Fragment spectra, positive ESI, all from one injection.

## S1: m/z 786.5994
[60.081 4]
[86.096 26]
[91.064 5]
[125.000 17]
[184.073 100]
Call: PC 36:2, C44H84NO8P, [M+H]+; phosphatidylcholine by its class-specific fragments. Retention 505 s.
Peak assignments: 60.081 C3H10N+ | 86.096 C5H12N+ | 125.000 C2H6O4P+ | 184.073 C5H15NO4P+

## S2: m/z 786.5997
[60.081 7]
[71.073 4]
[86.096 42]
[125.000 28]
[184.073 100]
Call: phosphatidylcholine; PC 36:2; C44H84NO8P; [M+H]+. Retention 501 s.
Peak assignments: 60.081 C3H10N+ | 86.096 C5H12N+ | 125.000 C2H6O4P+ | 184.073 C5H15NO4P+

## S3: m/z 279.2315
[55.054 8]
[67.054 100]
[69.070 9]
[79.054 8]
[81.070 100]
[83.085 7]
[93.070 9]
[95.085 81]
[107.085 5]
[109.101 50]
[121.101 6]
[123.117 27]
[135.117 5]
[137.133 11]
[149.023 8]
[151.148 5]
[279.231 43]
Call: Ion formula C18H31O2+; adduct and structure open. Confidence 1.00. Retention 499 s.
Peak assignments: 55.054 C4H7+ | 67.054 C5H7+ | 69.070 C5H9+ | 79.054 C6H7+ | 81.070 C6H9+ | 83.085 C6H11+ | 93.070 C7H9+ | 95.085 C7H11+ | 107.085 C8H11+ | 109.101 C8H13+ | 121.101 C9H13+ | 123.117 C9H15+ | 135.117 C10H15+ | 137.133 C10H17+ | 151.148 C11H19+ | 279.231 C18H31O2+ precursor

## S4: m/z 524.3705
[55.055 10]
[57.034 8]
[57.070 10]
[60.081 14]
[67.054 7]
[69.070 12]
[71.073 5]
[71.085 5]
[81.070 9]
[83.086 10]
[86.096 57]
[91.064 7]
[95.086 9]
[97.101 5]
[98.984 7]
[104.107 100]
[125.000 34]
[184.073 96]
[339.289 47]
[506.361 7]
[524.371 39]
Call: lysophosphatidylcholine; LPC 18:0; C26H54NO7P; [M+H]+. Branching and the place of the chain on the backbone are not determined. Retention 498 s.
Peak assignments: 55.055 C4H7+ | 57.034 C3H5O+ | 57.070 C4H9+ | 60.081 C3H10N+ | 67.054 C5H7+ | 69.070 C5H9+ | 71.085 C5H11+ | 81.070 C6H9+ | 83.086 C6H11+ | 86.096 C5H12N+ | 95.086 C7H11+ | 97.101 C7H13+ | 98.984 H4O4P+ | 104.107 C5H14NO+ | 125.000 C2H6O4P+ | 184.073 C5H15NO4P+ | 339.289 C21H39O3+ | 506.361 C26H53NO6P+ loss of H2O | 524.371 C26H55NO7P+ precursor

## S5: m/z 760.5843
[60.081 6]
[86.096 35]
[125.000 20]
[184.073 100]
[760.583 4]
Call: PC 34:1, C42H82NO8P, [M+H]+; phosphatidylcholine by its class-specific fragments. Retention 505 s.
Peak assignments: 60.081 C3H10N+ | 86.096 C5H12N+ | 125.000 C2H6O4P+ | 184.073 C5H15NO4P+ | 760.583 C42H83NO8P+ precursor

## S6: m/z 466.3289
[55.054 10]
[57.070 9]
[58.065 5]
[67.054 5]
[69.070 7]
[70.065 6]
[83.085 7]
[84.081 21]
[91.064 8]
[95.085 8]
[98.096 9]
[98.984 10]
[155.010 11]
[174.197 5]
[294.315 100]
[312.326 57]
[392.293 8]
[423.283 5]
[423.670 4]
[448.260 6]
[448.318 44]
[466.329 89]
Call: C23H49NO6P+; most likely C23H48NO6P as [M+H]+. No structure assigned. Likely class: Glycerophospholipids. Confidence 0.96. Retention 504 s.
Peak assignments: 55.054 C4H7+ | 57.070 C4H9+ | 58.065 C3H8N+ | 67.054 C5H7+ | 69.070 C5H9+ | 70.065 C4H8N+ | 83.085 C6H11+ | 84.081 C5H10N+ | 95.085 C7H11+ | 98.096 C6H12N+ | 98.984 H4O4P+ | 155.010 C3H8O5P+ | 294.315 C20H40N+ | 312.326 C20H42NO+ | 392.293 C20H43NO4P+ loss of C3H6O2 | 448.318 C23H47NO5P+ loss of H2O | 466.329 C23H49NO6P+ precursor

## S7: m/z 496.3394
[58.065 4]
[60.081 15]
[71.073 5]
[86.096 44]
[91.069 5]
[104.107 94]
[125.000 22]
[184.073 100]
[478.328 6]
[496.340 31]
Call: Fragments are those of a lysophosphatidylcholine. Mass fits LPC 16:0, C24H50NO7P, as [M+H]+. The spectrum gives chain length, not branching or attachment site. Retention 500 s.
Peak assignments: 58.065 C3H8N+ | 60.081 C3H10N+ | 86.096 C5H12N+ | 104.107 C5H14NO+ | 125.000 C2H6O4P+ | 184.073 C5H15NO4P+ | 478.328 C24H49NO6P+ loss of H2O | 496.340 C24H51NO7P+ precursor

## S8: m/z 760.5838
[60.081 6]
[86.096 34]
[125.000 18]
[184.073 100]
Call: Fragments are those of a phosphatidylcholine. Mass fits PC 34:1, C42H82NO8P, as [M+H]+. Retention 498 s.
Peak assignments: 60.081 C3H10N+ | 86.096 C5H12N+ | 125.000 C2H6O4P+ | 184.073 C5H15NO4P+

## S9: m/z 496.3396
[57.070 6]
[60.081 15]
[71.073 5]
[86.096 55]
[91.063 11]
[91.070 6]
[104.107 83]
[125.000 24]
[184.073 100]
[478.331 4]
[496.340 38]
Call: LPC 16:0, C24H50NO7P, [M+H]+; lysophosphatidylcholine by its class-specific fragments. Retention 503 s.
Peak assignments: 57.070 C4H9+ | 60.081 C3H10N+ | 86.096 C5H12N+ | 104.107 C5H14NO+ | 125.000 C2H6O4P+ | 184.073 C5H15NO4P+ | 478.331 C24H49NO6P+ loss of H2O | 496.340 C24H51NO7P+ precursor

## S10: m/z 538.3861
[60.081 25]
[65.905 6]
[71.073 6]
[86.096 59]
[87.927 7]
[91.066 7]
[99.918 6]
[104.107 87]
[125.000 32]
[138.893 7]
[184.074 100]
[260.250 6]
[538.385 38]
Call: Fragments are those of a lysophosphatidylcholine. Mass fits LPC 19:0, C27H56NO7P, as [M+H]+. Branching and the place of the chain on the backbone are not determined. Retention 505 s.
Peak assignments: 60.081 C3H10N+ | 86.096 C5H12N+ | 104.107 C5H14NO+ | 125.000 C2H6O4P+ | 184.074 C5H15NO4P+ | 538.385 C27H57NO7P+ precursor

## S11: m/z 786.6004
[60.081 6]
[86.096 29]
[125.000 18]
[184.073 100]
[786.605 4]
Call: Lipid: PC 36:2 (C44H84NO8P, [M+H]+). Retention 509 s.
Peak assignments: 60.081 C3H10N+ | 86.096 C5H12N+ | 125.000 C2H6O4P+ | 184.073 C5H15NO4P+ | 786.605 C44H85NO8P+ precursor

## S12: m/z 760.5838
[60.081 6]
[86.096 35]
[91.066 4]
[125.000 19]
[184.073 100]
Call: Lipid: PC 34:1 (C42H82NO8P, [M+H]+). Sum composition; the individual chains are not resolved. Retention 502 s.
Peak assignments: 60.081 C3H10N+ | 86.096 C5H12N+ | 125.000 C2H6O4P+ | 184.073 C5H15NO4P+

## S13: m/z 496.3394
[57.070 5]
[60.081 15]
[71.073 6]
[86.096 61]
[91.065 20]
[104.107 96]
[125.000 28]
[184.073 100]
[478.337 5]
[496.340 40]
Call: lysophosphatidylcholine; LPC 16:0; C24H50NO7P; [M+H]+. Retention 507 s.
Peak assignments: 57.070 C4H9+ | 60.081 C3H10N+ | 86.096 C5H12N+ | 104.107 C5H14NO+ | 125.000 C2H6O4P+ | 184.073 C5H15NO4P+ | 496.340 C24H51NO7P+ precursor

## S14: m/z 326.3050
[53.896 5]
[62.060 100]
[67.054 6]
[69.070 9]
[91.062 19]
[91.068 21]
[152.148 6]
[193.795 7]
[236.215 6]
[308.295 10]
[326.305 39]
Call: Level 3: NAE 18:1 | C20H39NO2 | [M+H]+. Retention 510 s.
Peak assignments: 62.060 C2H8NO+ | 67.054 C5H7+ | 69.070 C5H9+ | 308.295 C20H38NO+ loss of H2O | 326.305 C20H40NO2+ precursor

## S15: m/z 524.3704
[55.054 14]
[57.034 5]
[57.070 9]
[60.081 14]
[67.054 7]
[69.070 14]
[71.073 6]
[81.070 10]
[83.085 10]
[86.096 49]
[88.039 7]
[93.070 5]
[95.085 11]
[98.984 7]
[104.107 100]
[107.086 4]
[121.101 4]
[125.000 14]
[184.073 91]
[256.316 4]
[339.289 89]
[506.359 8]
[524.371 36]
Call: lysophosphatidylcholine; LPC 18:0; C26H54NO7P; [M+H]+. Retention 502 s.
Peak assignments: 55.054 C4H7+ | 57.034 C3H5O+ | 57.070 C4H9+ | 60.081 C3H10N+ | 67.054 C5H7+ | 69.070 C5H9+ | 81.070 C6H9+ | 83.085 C6H11+ | 86.096 C5H12N+ | 88.039 C3H6NO2+ | 93.070 C7H9+ | 95.085 C7H11+ | 98.984 H4O4P+ | 104.107 C5H14NO+ | 107.086 C8H11+ | 121.101 C9H13+ | 125.000 C2H6O4P+ | 184.073 C5H15NO4P+ | 339.289 C21H39O3+ | 506.359 C26H53NO6P+ loss of H2O | 524.371 C26H55NO7P+ precursor

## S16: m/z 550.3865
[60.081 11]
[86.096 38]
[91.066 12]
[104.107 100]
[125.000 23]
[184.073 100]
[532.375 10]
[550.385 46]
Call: Lipid: LPC 20:1 (C28H56NO7P, [M+H]+). Retention 501 s.
Peak assignments: 60.081 C3H10N+ | 86.096 C5H12N+ | 104.107 C5H14NO+ | 125.000 C2H6O4P+ | 184.073 C5H15NO4P+ | 532.375 C28H55NO6P+ loss of H2O | 550.385 C28H57NO7P+ precursor

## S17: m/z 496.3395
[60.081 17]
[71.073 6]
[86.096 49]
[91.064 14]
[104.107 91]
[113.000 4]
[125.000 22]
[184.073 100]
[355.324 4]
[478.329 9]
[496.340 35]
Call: lysophosphatidylcholine; LPC 16:0; C24H50NO7P; [M+H]+. Retention 511 s.
Peak assignments: 60.081 C3H10N+ | 86.096 C5H12N+ | 104.107 C5H14NO+ | 113.000 CH6O4P+ | 125.000 C2H6O4P+ | 184.073 C5H15NO4P+ | 478.329 C24H49NO6P+ loss of H2O | 496.340 C24H51NO7P+ precursor

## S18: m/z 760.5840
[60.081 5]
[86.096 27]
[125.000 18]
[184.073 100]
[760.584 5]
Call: Fragments are those of a phosphatidylcholine. Mass fits PC 34:1, C42H82NO8P, as [M+H]+. Retention 509 s.
Peak assignments: 60.081 C3H10N+ | 86.096 C5H12N+ | 125.000 C2H6O4P+ | 184.073 C5H15NO4P+ | 760.584 C42H83NO8P+ precursor

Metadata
Sample origin: Mus musculus
MS platform: Q Exactive
This injection: genotype: Baat knockout; material: cecum; extract: 70% methanol
Data set: BAAT knockout mouse metabolome
